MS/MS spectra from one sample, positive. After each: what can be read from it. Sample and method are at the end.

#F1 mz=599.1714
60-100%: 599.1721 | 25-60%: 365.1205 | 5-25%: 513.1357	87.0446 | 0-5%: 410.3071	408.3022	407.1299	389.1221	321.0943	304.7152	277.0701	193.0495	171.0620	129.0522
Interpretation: Ion C28H32NaO13+, likely [M+Na]+ of C28H32O13; structure open. Likely class: Carboxylic acids and derivatives. Observed at 5.9 min.
Structure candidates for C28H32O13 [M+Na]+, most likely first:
- CC(=O)OCCOC(=O)c1ccccc1C(=O)OCCOCCOC(=O)c1ccccc1C(=O)OCCOCCO (in silico): 0.14
- not listed: 0.86
Annotated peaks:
- m/z 87.0446 C4H7O2+
- m/z 129.0522 C4H10NaO3+
- m/z 193.0495 C10H9O4+
- m/z 321.0943 C14H18NaO7+
- m/z 365.1205 C16H22NaO8+
- m/z 513.1357 C24H26NaO11+ (C4H6O2 lost)
- m/z 599.1721 C28H32NaO13+ (precursor)

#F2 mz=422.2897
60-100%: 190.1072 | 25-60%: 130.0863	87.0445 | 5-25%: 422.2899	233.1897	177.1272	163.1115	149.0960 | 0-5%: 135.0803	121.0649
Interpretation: Tentative composition C24H40NO5+. Observed at 6.0 min.
Annotated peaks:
- m/z 87.0445 C4H7O2+
- m/z 130.0863 C6H12NO2+
- m/z 149.0960 C10H13O+
- m/z 163.1115 C11H15O+
- m/z 177.1272 C12H17O+
- m/z 190.1072 C8H16NO4+
- m/z 233.1897 C16H25O+ (C8H15NO4 lost)
- m/z 422.2899 C24H40NO5+ (precursor)

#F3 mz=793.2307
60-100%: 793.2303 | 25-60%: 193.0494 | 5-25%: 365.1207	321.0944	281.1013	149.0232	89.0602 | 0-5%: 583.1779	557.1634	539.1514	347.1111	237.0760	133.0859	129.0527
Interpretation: Ion C38H42NaO17+, likely [M+Na]+ of C38H42O17; structure open. Observed at 6.0 min.
Annotated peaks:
- m/z 89.0602 C4H9O2+
- m/z 129.0527 C4H10NaO3+
- m/z 133.0859 C6H13O3+
- m/z 149.0232 C8H5O3+
- m/z 193.0494 C10H9O4+
- m/z 237.0760 C12H13O5+
- m/z 321.0944 C14H18NaO7+
- m/z 365.1207 C16H22NaO8+
- m/z 539.1514 C26H28NaO11+
- m/z 793.2303 C38H42NaO17+ (precursor)

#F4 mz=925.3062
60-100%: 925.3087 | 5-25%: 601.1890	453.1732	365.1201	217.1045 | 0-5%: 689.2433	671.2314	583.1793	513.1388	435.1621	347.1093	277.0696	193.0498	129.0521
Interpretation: Ion C44H54NaO20+, likely [M+Na]+ of C44H54O20; structure open. Likely class: Benzene and substituted derivatives. Observed at 6.0 min.
Structure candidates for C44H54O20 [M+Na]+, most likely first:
- O=C(OCCOCCO)c1ccccc1C(=O)OCCOCCOC(=O)c1ccccc1C(=O)OCCOCCOC(=O)c1ccccc1C(=O)OCCOCCOCCOCCO (in silico): 0.22
- not listed: 0.78
Annotated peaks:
- m/z 129.0521 C4H10NaO3+
- m/z 193.0498 C10H9O4+
- m/z 217.1045 C8H18NaO5+
- m/z 347.1093 C16H20NaO7+
- m/z 365.1201 C16H22NaO8+
- m/z 453.1732 C20H30NaO10+
- m/z 925.3087 C44H54NaO20+ (precursor)

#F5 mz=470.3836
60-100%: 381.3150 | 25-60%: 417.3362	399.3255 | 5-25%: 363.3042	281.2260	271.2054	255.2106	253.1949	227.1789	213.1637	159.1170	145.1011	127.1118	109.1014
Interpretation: Ion C27H52NO5+, likely [M+NH4]+ of C27H48O5; structure open. Likely class: Steroids and steroid derivatives. Observed at 6.1 min.
Structure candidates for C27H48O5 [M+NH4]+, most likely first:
- 5beta-Bufol, CC(CCCC(C)(O)CO)C1CCC2C3C(O)CC4CC(O)CCC4(C)C3CC(O)C12C: 0.14
- 5b-Cholestane-3a,7a,12a,24,25-pentol, CC(CCC(O)C(C)(C)O)C1CCC2C3C(O)CC4CC(O)CCC4(C)C3CC(O)C12C: 0.08
- 5b-Cholestane-3a,7a,12a,23R,25-pentol, CC(CC(O)CC(C)(C)O)C1CCC2C3C(O)CC4CC(O)CCC4(C)C3CC(O)C12C: 0.05
- 5beta-cholestane-3alpha,7alpha,12alpha,24,26-pentol, CC(CO)C(O)CCC(C)C1CCC2C3C(O)CC4CC(O)CCC4(C)C3CC(O)C12C: 0.04
- not listed: 0.69
Annotated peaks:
- m/z 109.1014 C8H13+
- m/z 127.1118 C8H15O+
- m/z 145.1011 C11H13+
- m/z 159.1170 C12H15+
- m/z 213.1637 C16H21+
- m/z 227.1789 C17H23+
- m/z 253.1949 C19H25+
- m/z 255.2106 C19H27+
- m/z 381.3150 C27H41O+ (H11NO4 lost)
- m/z 399.3255 C27H43O2+ (H9NO3 lost)
- m/z 417.3362 C27H45O3+ (2 H2O + NH3 lost)

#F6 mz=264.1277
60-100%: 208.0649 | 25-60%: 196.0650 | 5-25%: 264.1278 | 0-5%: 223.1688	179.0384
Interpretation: Ion C12H18N5S+, likely [M+H]+ of C12H17N5S; structure open. Likely class: Imidazopyrimidines. Observed at 6.1 min.
Structure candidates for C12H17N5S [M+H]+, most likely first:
- CSc1nc(NCC=C(C)C)c2ncn(C)c2n1: 0.50
- CSc1nc(NCC=C(C)C)c2c(ncn2C)n1: 0.09
- CSc1nc(NCC=C(C)C)c2n[nH]c(C)c2n1: 0.03
- not listed: 0.38
Annotated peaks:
- m/z 196.0650 C7H10N5S+ (C5H8 lost)
- m/z 208.0649 C8H10N5S+ (C4H8 lost)
- m/z 264.1278 C12H18N5S+ (precursor)

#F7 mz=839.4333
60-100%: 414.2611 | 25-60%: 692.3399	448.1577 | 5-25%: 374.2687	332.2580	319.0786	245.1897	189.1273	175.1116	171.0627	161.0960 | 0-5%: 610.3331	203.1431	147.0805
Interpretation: Unassigned. Observed at 6.1 min.

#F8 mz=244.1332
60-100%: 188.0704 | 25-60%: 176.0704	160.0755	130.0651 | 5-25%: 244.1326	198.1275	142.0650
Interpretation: The ion is C15H18NO2+. Likely class: Indoles and derivatives. Observed at 6.2 min.
Annotated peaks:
- m/z 130.0651 C9H8N+ (C6H10O2 lost)
- m/z 142.0650 C10H8N+ (C5H10O2 lost)
- m/z 160.0755 C10H10NO+ (C5H8O lost)
- m/z 176.0704 C10H10NO2+ (C5H8 lost)
- m/z 188.0704 C11H10NO2+ (C4H8 lost)
- m/z 198.1275 C14H16N+ (CH2O2 lost)
- m/z 244.1326 C15H18NO2+ (precursor)

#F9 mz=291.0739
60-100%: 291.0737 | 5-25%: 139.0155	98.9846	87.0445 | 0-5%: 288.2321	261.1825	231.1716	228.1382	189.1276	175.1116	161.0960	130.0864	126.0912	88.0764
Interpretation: Ion C15H12N2NaO3+, likely [M+Na]+ of C15H12N2O3; structure open. This ion alone may not settle the call. Observed at 6.2 min.
Annotated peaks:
- m/z 87.0445 C4H7O2+
- m/z 291.0737 C15H12N2NaO3+ (precursor)

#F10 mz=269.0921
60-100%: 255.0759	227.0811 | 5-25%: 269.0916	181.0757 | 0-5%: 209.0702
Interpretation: Ion C15H13N2O3+, likely [M+H]+ of C15H12N2O3; structure open. Likely class: Harmala alkaloids. Observed at 6.2 min.
Structure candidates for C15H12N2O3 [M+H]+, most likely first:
- COC(=O)c1cc2c([nH]c3ccccc32)c(C(C)=O)n1: 0.25
- COC(=O)c1cc2c([nH]c3ccccc32)c(C=CO)n1 (in silico): 0.05
- COC(=O)c1nc(C=O)c2[nH]c3ccccc3c2c1C: 0.05
- not listed: 0.65
Annotated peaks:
- m/z 181.0757 C12H9N2+ (C3H4O3 lost)
- m/z 227.0811 C13H11N2O2+ (C2H2O lost)
- m/z 255.0759 C14H11N2O3+ (CH2 lost)
- m/z 269.0916 C15H13N2O3+ (precursor)

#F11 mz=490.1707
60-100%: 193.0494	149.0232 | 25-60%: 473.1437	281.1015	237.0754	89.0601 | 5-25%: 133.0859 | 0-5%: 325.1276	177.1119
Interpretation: Ion C24H28NO10+, likely [M+NH4]+ of C24H24O10; structure open. Likely class: Carboxylic acids and derivatives. Observed at 6.2 min.
Structure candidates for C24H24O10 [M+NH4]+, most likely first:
- O=C1OCCOCCOC(=O)c2ccccc2C(=O)OCCOCCOC(=O)c2ccccc21: 0.30
- O=C1OCCOCCOC(=O)c2ccc(cc2)C(=O)OCCOCCOC(=O)c2ccc1cc2: 0.24
- not listed: 0.46
Annotated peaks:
- m/z 89.0601 C4H9O2+
- m/z 133.0859 C6H13O3+
- m/z 149.0232 C8H5O3+
- m/z 193.0494 C10H9O4+
- m/z 237.0754 C12H13O5+
- m/z 281.1015 C14H17O6+
- m/z 473.1437 C24H25O10+ (NH3 lost)

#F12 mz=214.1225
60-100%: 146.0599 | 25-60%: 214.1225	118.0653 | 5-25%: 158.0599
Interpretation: Ion C14H16NO+, likely [M+H]+ of C14H15NO; structure open. Observed at 6.2 min.
Annotated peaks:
- m/z 118.0653 C8H8N+ (C6H8O lost)
- m/z 146.0599 C9H8NO+ (C5H8 lost)
- m/z 158.0599 C10H8NO+ (C4H8 lost)
- m/z 214.1225 C14H16NO+ (precursor)

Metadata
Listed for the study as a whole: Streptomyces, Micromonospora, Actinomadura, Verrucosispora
Acquired on: Q Exactive
Preparation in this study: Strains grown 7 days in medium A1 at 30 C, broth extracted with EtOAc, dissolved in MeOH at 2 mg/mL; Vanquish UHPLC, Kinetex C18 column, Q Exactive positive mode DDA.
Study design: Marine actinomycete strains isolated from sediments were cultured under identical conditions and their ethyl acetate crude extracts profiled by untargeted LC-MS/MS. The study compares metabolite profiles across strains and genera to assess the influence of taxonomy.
Material: bacterial culture crude extract
Strain: PTE-023
Method: Q Exactive, C18, positive mode
Time: 7 days
Extract: ethyl acetate
Medium: medium A1
Data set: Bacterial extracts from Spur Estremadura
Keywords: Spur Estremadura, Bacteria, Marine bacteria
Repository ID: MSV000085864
